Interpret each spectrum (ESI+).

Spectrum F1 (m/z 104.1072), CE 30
104.107 / 999 precursor, 58.066 / 988 C3H8N+ (loss of C2H6O)
87.044 / 130, 60.081 / 128 C3H10N+ (loss of C2H4O)
86.060 / 49, 69.034 / 25
59.069 / 21
Interpretation: Composition C5H14NO+; not identified further. Class: Organonitrogen compounds. Elutes at 306 s.

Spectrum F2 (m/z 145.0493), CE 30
99.044 / 999 C5H7O2+ (loss of CH2O2), 98.060 / 432
127.039 / 247 C6H7O3+ (loss of H2O), 71.050 / 230 C4H7O+ (loss of C2H2O3)
145.049 / 198 precursor, 81.034 / 94 C5H5O+ (loss of CH2O2 + H2O)
118.065 / 86, 70.066 / 66
85.029 / 60 C4H5O2+ (loss of C2H4O2), 84.960 / 58
100.076 / 55, 98.097 / 53
100.048 / 40, 84.045 / 36
53.039 / 34, 82.066 / 33
121.966 / 31, 128.071 / 30
126.055 / 29, 55.055 / 28
55.018 / 26, 86.060 / 26
57.034 / 25, 87.044 / 25
102.055 / 24
Interpretation: Composition C6H9O4+; not identified further. Elutes at 308 s.

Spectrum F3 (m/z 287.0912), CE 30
183.029 / 999 C8H7O5+ (loss of C8H8), 287.091 / 489 precursor
152.057 / 116, 131.049 / 108 C9H7O+ (loss of C7H8O4)
153.041 / 69, 154.044 / 59
202.964 / 57, 84.081 / 35
186.015 / 34, 156.042 / 28
184.032 / 28, 86.097 / 27
69.070 / 23, 185.096 / 22
170.057 / 21
Interpretation: Ion C16H15O5+, likely [M+H]+ of C16H14O5; structure open. Elutes at 308 s.

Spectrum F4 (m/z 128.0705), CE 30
128.071 / 999 precursor, 82.066 / 766 C5H8N+ (loss of CH2O2)
100.076 / 257 C5H10NO+ (loss of CO), 84.045 / 248 C4H6NO+ (loss of C2H4O)
69.070 / 207 C5H9+ (loss of CHNO2), 110.060 / 194 C6H8NO+ (loss of H2O)
83.061 / 174, 55.055 / 128 C4H7+ (loss of C2H3NO2)
83.050 / 123 C5H7O+ (loss of CH3NO), 109.029 / 122
110.024 / 113, 57.045 / 102
86.061 / 82 C4H8NO+ (loss of C2H2O), 81.034 / 72 C5H5O+ (loss of CH5NO)
86.097 / 70, 111.044 / 64 C6H7O2+ (loss of NH3)
71.050 / 62 C4H7O+ (loss of C2H3NO), 83.086 / 61
111.117 / 58, 73.065 / 56 C4H9O+ (loss of C2HNO)
69.034 / 53 C4H5O+ (loss of C2H5NO), 57.071 / 49 C4H9+ (loss of C2HNO2)
57.034 / 49 C3H5O+ (loss of C3H5NO), 99.044 / 48 C5H7O2+ (loss of CH3N)
55.019 / 45 C3H3O+ (loss of C3H7NO), 87.045 / 41 C4H7O2+ (loss of C2H3N)
84.081 / 38 C5H10N+ (loss of CO2), 109.040 / 34
53.039 / 31 C4H5+ (loss of C2H5NO2), 109.101 / 30
101.060 / 29, 81.070 / 27
85.029 / 27, 67.055 / 25
55.935 / 25, 58.066 / 25
Interpretation: Ion formula probably C6H10NO2+. Elutes at 309 s.

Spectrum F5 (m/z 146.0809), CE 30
99.044 / 999 C5H7O2+ (loss of CH5NO), 118.065 / 402
127.039 / 322, 84.081 / 273 C5H10N+ (loss of CH2O3)
71.050 / 266 C4H7O+ (loss of C2H5NO2), 100.076 / 223 C5H10NO+ (loss of CH2O2)
146.081 / 193 precursor, 128.951 / 165
128.071 / 163 C6H10NO2+ (loss of H2O), 130.086 / 155
82.066 / 132 C5H8N+ (loss of CH2O2 + H2O), 81.034 / 127 C5H5O+ (loss of CH7NO2)
100.048 / 122, 85.029 / 113 C4H5O2+ (loss of C2H7NO)
55.055 / 110 C4H7+ (loss of C2H5NO3), 98.060 / 95 C5H8NO+ (loss of CH4O2)
87.045 / 86 C4H7O2+ (loss of C2H5NO), 87.027 / 82
61.011 / 78, 101.042 / 76
69.034 / 71 C4H5O+ (loss of C2H7NO2), 86.060 / 69 C4H8NO+ (loss of C2H4O2)
100.022 / 67, 83.050 / 58 C5H7O+ (loss of CH5NO2)
128.042 / 58, 100.112 / 52
111.044 / 52 C6H7O2+ (loss of H2O + NH3), 72.045 / 51 C3H6NO+ (loss of C3H6O2)
72.081 / 50 C4H10N+ (loss of C2H2O3), 57.034 / 45 C3H5O+ (loss of C3H7NO2)
110.060 / 45 C6H8NO+ (loss of 2 H2O), 123.964 / 44
84.045 / 41 C4H6NO+ (loss of C2H6O2), 53.039 / 37
55.019 / 35, 119.052 / 35
Interpretation: Composition C6H12NO3+; not identified further. Elutes at 311 s.

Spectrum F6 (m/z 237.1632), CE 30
131.086 / 999 C10H11+ (loss of C8H10), 237.164 / 206 precursor
222.139 / 82, 107.086 / 50 C8H11+ (loss of C10H10)
91.055 / 50 C7H7+ (loss of C11H14), 132.089 / 49
72.081 / 31, 195.117 / 29
Interpretation: Composition C18H21+; not identified further. Elutes at 312 s.
Possible structures (probability): 1,1-bis(3,5-dimethylphenyl)ethanol, Cc1cc(C)cc(C(C)(O)c2cc(C)cc(C)c2)c1 as [M+H-H2O]+, p=8%; 4-[1-(3,4-dimethylphenyl)ethenyl]-1,2-dimethylbenzene, C=C(c1ccc(C)c(C)c1)c1ccc(C)c(C)c1 as [M+H]+, p=5%; 1-[1-(3,5-dimethylphenyl)ethenyl]-3,5-dimethylbenzene, C=C(c1cc(C)cc(C)c1)c1cc(C)cc(C)c1 as [M+H]+, p=4%; 1,1-bis(2,5-dimethylphenyl)ethanol, Cc1ccc(C)c(C(C)(O)c2cc(C)ccc2C)c1 as [M+H-H2O]+, p=3%; other, p=80%

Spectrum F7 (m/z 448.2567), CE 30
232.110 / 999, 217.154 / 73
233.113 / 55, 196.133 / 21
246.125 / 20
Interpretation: Not annotated. Elutes at 315 s.

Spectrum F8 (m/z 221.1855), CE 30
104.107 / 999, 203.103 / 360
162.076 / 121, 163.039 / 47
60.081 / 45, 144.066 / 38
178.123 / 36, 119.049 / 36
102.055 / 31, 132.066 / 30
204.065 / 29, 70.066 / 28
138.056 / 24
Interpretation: No annotation. Elutes at 315 s.

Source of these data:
Organism or sample type: Mus musculus
Instrument: Thermo Q Exactive Orbitrap
Time: day 21 after surgery
Treatment: sham surgery
Material: kidney
Method: positive mode
Strain: C57BL/6
Project: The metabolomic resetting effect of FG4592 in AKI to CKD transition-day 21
